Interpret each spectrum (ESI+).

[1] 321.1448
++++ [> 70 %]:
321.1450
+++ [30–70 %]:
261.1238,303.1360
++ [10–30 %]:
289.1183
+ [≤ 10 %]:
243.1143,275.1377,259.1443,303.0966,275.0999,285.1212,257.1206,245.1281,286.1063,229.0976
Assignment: Ion formula C16H21N2O5+; adduct and structure open. Estimated probability 1.00. Retention 3.1 min.

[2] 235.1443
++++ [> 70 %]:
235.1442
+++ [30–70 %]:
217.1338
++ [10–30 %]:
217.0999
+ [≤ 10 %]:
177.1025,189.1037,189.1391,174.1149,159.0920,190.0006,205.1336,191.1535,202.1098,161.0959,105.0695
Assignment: Ion formula C13H19N2O2+; adduct and structure open. Estimated probability 0.98. Retention 3.2 min.

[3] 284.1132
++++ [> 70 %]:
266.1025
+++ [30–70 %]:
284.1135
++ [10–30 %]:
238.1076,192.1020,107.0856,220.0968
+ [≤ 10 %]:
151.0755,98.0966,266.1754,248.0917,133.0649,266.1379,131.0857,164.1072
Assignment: Fragment formulas: 266.1025 C13H16NO5+, 238.1076 C12H16NO4+. C13H18NO6+; most likely C13H17NO6 as [M+H]+. No structure assigned. Estimated probability 0.95. Retention 3.2 min.

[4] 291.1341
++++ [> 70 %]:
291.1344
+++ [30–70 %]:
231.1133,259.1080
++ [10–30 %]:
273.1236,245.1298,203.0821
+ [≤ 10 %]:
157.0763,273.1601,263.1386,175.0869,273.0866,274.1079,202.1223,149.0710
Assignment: Fragments: 273.1236 C15H17N2O3+, 259.1080 C14H15N2O3+, 231.1133 C13H15N2O2+. Ion formula C15H19N2O4+; adduct and structure open. Estimated probability 1.00. Retention 3.2 min.

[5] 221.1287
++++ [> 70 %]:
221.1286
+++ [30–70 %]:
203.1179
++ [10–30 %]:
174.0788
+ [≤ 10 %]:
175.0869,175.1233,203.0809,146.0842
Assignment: Fragment formulas: 203.1179 C12H15N2O+, 175.0869 C10H11N2O+. C12H17N2O2+; most likely C12H16N2O2 as [M+H]+. No structure assigned. Estimated probability 0.93. Retention 3.2 min.

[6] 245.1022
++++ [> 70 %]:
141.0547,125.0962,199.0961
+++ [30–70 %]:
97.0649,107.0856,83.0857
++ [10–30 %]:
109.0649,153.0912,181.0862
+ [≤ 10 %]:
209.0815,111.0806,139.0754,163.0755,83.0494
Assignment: C11H17O6+; most likely C11H16O6 as [M+H]+. No structure assigned. Estimated probability 0.92. Retention 3.2 min.

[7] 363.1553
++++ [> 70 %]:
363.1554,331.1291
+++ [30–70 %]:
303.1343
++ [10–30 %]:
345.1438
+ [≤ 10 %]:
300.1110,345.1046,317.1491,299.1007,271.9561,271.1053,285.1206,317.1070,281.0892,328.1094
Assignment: Assigned ions: 331.1291 C17H19N2O5+, 317.1491 C17H21N2O4+, 303.1343 C16H19N2O4+. C18H23N2O6+; most likely C18H22N2O6 as [M+H]+. No structure assigned. Estimated probability 0.86. Retention 3.3 min.

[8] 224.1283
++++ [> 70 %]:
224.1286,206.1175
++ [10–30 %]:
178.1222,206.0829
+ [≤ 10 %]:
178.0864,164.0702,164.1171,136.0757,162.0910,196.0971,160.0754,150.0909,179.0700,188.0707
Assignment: Fragment formulas: 206.1175 C12H16NO2+, 178.1222 C11H16NO+, 178.0864 C10H12NO2+, 164.0702 C9H10NO2+. Ion formula C12H18NO3+; adduct and structure open. Estimated probability 1.00. Retention 3.3 min.

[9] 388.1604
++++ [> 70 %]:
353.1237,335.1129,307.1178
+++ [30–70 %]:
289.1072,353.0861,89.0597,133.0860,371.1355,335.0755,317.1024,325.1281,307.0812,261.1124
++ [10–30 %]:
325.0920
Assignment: Peaks explained: 353.1237 C17H21O8+, 335.1129 C17H19O7+, 307.1178 C16H19O6+, 289.1072 C16H17O5+, 133.0860 C6H13O3+, 89.0597 C4H9O2+. C17H26NO9+; most likely C17H22O9 as [M+NH4]+. No structure assigned. Estimated probability 0.97. Retention 3.3 min.

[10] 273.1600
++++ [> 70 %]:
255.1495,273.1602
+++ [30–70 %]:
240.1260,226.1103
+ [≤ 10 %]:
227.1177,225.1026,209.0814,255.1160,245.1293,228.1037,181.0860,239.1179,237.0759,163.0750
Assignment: Ion formula C16H21N2O2+; adduct and structure open. Estimated probability 1.00. Retention 3.3 min.

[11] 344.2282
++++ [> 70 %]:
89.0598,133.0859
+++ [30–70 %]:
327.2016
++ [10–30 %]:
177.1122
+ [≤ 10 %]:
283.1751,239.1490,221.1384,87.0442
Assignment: [M+NH4]+ of C14H30O8: heptaethylene glycol, OCCOCCOCCOCCOCCOCCOCCO. Class: Organooxygen compounds. Estimated probability 0.96. Retention 3.3 min.
Candidates for C14H30O8 [M+NH4]+, with the chance of each: heptaethylene glycol, OCCOCCOCCOCCOCCOCCOCCO: 0.96; something else: 0.04

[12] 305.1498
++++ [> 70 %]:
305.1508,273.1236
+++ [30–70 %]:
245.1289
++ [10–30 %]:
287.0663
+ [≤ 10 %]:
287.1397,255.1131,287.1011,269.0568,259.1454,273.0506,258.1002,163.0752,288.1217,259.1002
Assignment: C16H21N2O4+; most likely C16H20N2O4 as [M+H]+. No structure assigned. Estimated probability 0.91. Retention 3.3 min.
Candidates for C16H20N2O4 [M+H]+, with the chance of each: Tomaymycin, CC=C1CC2C(OC)Nc3cc(O)c(OC)cc3C(=O)N2C1: 0.39; something else: 0.61

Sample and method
Source given for the study: environmental samples
MS platform: Q Exactive
Setting: dark incubation experiment
Extract: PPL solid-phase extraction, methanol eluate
Time: initial
Material: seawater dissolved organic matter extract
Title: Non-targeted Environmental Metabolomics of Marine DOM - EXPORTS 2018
